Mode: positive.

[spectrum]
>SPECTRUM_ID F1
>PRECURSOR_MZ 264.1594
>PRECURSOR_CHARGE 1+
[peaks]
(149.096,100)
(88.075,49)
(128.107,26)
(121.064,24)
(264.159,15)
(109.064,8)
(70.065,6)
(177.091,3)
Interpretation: Peaks explained: 149.096 C10H13O+, 128.107 C7H14NO+, 121.064 C8H9O+, 109.064 C7H9O+, 88.075 C4H10NO+, 70.065 C4H8N+. Composition C15H22NO3+; not identified further. Likely class: Organooxygen compounds. Estimated probability 1.00. RT = 396 s Collision energy 35.

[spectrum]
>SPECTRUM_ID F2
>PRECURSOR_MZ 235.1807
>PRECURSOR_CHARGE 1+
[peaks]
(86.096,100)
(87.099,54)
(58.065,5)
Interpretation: Ion C14H23N2O+, likely [M+H]+ of C14H22N2O; structure open. Likely class: Benzene and substituted derivatives. Estimated probability 0.99. RT = 398 s Collision energy 35.

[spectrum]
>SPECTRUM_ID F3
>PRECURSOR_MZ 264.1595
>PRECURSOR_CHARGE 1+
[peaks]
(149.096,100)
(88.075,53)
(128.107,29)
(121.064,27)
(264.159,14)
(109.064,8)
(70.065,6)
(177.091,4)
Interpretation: Composition C15H22NO3+; not identified further. Likely class: Organooxygen compounds. Estimated probability 1.00. RT = 399 s Collision energy 35.

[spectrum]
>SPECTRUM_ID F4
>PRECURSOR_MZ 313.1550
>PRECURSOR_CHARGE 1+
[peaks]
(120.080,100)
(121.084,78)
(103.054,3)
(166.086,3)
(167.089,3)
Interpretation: Phe-Phe, NC(Cc1ccccc1)C(=O)NC(Cc1ccccc1)C(=O)O or a close isomer (C18H20N2O3, [M+H]+). Likely class: Carboxylic acids and derivatives. Estimated probability 0.93. RT = 401 s Collision energy 35.
Structure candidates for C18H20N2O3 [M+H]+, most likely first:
  0.45 Phe-Phe, NC(Cc1ccccc1)C(=O)NC(Cc1ccccc1)C(=O)O
  0.55 not listed

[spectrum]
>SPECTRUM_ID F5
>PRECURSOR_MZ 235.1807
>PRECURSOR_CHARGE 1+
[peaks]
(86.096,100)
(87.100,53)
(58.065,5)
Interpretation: Main product ions: 86.096 C5H12N+, 58.065 C3H8N+. Ion C14H23N2O+, likely [M+H]+ of C14H22N2O; structure open. Likely class: Benzene and substituted derivatives. Estimated probability 0.99. RT = 402 s Collision energy 35.

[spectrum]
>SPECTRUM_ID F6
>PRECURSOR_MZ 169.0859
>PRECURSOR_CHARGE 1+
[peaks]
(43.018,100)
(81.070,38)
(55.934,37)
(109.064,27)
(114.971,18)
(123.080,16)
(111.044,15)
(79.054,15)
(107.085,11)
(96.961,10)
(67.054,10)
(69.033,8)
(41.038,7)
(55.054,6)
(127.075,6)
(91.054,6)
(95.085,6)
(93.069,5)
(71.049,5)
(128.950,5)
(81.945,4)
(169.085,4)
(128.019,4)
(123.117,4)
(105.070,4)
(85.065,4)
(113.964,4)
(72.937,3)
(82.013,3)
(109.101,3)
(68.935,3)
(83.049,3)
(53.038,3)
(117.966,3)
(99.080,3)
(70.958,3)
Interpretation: Composition C9H13O3+; not identified further. Estimated probability 0.98. RT = 404 s Collision energy 35.
Structure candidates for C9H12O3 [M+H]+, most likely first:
  0.18 3-methyl-2-(3-oxobutyl)-2H-furan-5-one, CC(=O)CCC1OC(=O)C=C1C
  0.06 CC(=O)CCC1=C(C)COC1=O (in silico)
  0.05 3,5-dimethyl-5-(2-oxopropyl)furan-2-one, CC(=O)CC1(C)C=C(C)C(=O)O1
  0.71 not listed

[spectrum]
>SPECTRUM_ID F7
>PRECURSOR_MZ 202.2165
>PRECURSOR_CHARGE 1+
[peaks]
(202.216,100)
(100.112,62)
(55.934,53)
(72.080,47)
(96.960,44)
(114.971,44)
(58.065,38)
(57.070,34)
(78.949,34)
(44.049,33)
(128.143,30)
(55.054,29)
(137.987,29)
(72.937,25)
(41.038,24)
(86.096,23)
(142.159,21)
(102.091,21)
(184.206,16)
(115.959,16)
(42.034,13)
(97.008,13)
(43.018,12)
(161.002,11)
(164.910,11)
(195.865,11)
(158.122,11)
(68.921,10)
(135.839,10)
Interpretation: Assigned ions: 100.112 C6H14N+, 72.080 C4H10N+, 58.065 C3H8N+. Composition C12H28NO+; not identified further. Estimated probability 0.97. RT = 405 s Collision energy 35.

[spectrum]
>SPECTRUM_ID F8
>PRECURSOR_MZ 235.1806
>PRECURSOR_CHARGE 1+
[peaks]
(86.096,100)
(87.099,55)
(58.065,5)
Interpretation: Assigned ions: 86.096 C5H12N+, 58.065 C3H8N+. Ion C14H23N2O+, likely [M+H]+ of C14H22N2O; structure open. Likely class: Benzene and substituted derivatives. Estimated probability 0.99. RT = 405 s Collision energy 35.

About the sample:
Sample origin: Homo sapiens
MS platform: Thermo Orbitrap Fusion Lumos Tribrid
Study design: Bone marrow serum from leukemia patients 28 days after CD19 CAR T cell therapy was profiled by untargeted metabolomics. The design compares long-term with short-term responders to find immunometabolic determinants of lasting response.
Material: bone marrow serum
Method: reversed-phase positive
Treatment: CD19 CAR T cell therapy
Time: day 28 after CAR T infusion
Clinical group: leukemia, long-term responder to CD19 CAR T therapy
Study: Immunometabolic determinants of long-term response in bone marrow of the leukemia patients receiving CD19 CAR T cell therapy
